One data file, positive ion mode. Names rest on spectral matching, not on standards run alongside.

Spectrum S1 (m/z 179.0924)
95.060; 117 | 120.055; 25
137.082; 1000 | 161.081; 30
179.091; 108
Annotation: Ion formula C8H11N4O+; adduct and structure open. It comes off at 0.0 min.
Peaks: 95.060 = C5H7N2+ loss of C3H4N2O | 137.082 = C6H9N4+ loss of C2H2O | 179.091 = C8H11N4O+ precursor

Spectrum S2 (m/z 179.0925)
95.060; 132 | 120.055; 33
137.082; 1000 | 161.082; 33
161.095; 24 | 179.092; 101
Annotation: Ion formula C8H11N4O+; adduct and structure open. It comes off at 0.3 min.
Peaks: 95.060 = C5H7N2+ loss of C3H4N2O | 137.082 = C6H9N4+ loss of C2H2O | 179.092 = C8H11N4O+ precursor

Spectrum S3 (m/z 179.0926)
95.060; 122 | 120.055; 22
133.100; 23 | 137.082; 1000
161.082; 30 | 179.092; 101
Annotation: Ion formula C8H11N4O+; adduct and structure open. It comes off at 0.4 min.
Peaks: 95.060 = C5H7N2+ loss of C3H4N2O | 137.082 = C6H9N4+ loss of C2H2O | 179.092 = C8H11N4O+ precursor

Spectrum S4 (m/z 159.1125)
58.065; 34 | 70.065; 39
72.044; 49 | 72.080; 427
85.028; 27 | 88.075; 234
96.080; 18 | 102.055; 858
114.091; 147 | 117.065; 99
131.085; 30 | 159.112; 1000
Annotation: Best ion formula, uncertain: C7H15N2O2+. It comes off at 0.8 min.
Peaks: 70.065 = C4H8N+ loss of C3H7NO2 | 72.044 = C3H6NO+ loss of C4H9NO | 72.080 = C4H10N+ loss of C3H5NO2 | 88.075 = C4H10NO+ loss of C3H5NO | 102.055 = C4H8NO2+ loss of C3H7N | 114.091 = C6H12NO+ loss of CH3NO | 117.065 = C4H9N2O2+ loss of C3H6 | 159.112 = C7H15N2O2+ precursor

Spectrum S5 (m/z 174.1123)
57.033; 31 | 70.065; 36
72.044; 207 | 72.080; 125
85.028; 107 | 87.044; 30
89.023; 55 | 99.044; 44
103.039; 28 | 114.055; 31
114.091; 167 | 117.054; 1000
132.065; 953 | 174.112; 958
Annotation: C8H16NO3+; most likely C8H15NO3 as [M+H]+. No structure assigned. It comes off at 0.8 min.
Peaks: 72.044 = C3H6NO+ | 72.080 = C4H10N+ | 85.028 = C4H5O2+ loss of C4H11NO | 89.023 = C3H5O3+ loss of C5H11N | 99.044 = C5H7O2+ loss of C3H9NO | 114.091 = C6H12NO+ loss of C2H4O2 | 117.054 = C5H9O3+ loss of C3H7N | 132.065 = C5H10NO3+ loss of C3H6 | 174.112 = C8H16NO3+ precursor
Ranked candidates for C8H15NO3 [M+H]+: methyl 2-propan-2-yl-1,2-oxazolidine-5-carboxylate, COC(=O)C1CCN(C(C)C)O1 (0.17) | not listed (0.83)

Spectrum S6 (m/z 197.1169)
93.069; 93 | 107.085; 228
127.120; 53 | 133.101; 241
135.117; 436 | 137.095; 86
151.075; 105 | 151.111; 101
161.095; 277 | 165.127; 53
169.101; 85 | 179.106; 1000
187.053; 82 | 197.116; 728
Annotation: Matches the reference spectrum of Loliolide. Formula C11H16O3, ion [M+H]+, structure CC1(C)CC(O)CC2(C)OC(=O)C=C12. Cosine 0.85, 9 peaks. It comes off at 0.9 min.
Peaks: 93.069 = C7H9+ | 107.085 = C8H11+ loss of C3H6O3 | 133.101 = C10H13+ loss of CH2O2 + H2O | 135.117 = C10H15+ loss of CH2O3 | 137.095 = C9H13O+ loss of C2H4O2 | 151.075 = C9H11O2+ loss of C2H6O | 151.111 = C10H15O+ loss of CH2O2 | 161.095 = C11H13O+ loss of 2 H2O | 179.106 = C11H15O2+ loss of H2O | 197.116 = C11H17O3+ precursor

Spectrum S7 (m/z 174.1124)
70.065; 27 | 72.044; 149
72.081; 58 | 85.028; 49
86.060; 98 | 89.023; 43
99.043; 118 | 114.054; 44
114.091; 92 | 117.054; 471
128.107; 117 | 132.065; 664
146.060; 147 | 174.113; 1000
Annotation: C8H16NO3+; most likely C8H15NO3 as [M+H]+. No structure assigned. It comes off at 1.1 min.
Peaks: 70.065 = C4H8N+ | 72.044 = C3H6NO+ | 72.081 = C4H10N+ | 85.028 = C4H5O2+ loss of C4H11NO | 86.060 = C4H8NO+ loss of C4H8O2 | 89.023 = C3H5O3+ loss of C5H11N | 99.043 = C5H7O2+ loss of C3H9NO | 114.054 = C5H8NO2+ loss of C3H8O | 114.091 = C6H12NO+ loss of C2H4O2 | 117.054 = C5H9O3+ loss of C3H7N | 128.107 = C7H14NO+ loss of CH2O2 | 132.065 = C5H10NO3+ loss of C3H6 | 174.113 = C8H16NO3+ precursor
Ranked candidates for C8H15NO3 [M+H]+: methyl 2-propan-2-yl-1,2-oxazolidine-5-carboxylate, COC(=O)C1CCN(C(C)C)O1 (0.16) | not listed (0.84)

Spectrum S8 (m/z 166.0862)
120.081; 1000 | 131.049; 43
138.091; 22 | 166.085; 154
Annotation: C9H11NO2, seen as [M+H]+. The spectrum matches Phenylalanine, c1(CC(N)C(=O)O)ccccc1 (MSI level 2). Class: Organic acids and derivatives > Carboxylic acids and derivatives. It comes off at 1.2 min.
Peaks: 120.081 = C8H10N+ loss of CH2O2 | 131.049 = C9H7O+ loss of H2O + NH3 | 166.085 = C9H12NO2+ precursor

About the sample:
Source given for the study: environmental samples
Instrument: Q Exactive
Preparation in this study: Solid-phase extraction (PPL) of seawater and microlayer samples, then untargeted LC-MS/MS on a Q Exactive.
Run details: extract: solid-phase extraction (PPL); material: sea surface microlayer; setting: seaspray mesocosm
Study: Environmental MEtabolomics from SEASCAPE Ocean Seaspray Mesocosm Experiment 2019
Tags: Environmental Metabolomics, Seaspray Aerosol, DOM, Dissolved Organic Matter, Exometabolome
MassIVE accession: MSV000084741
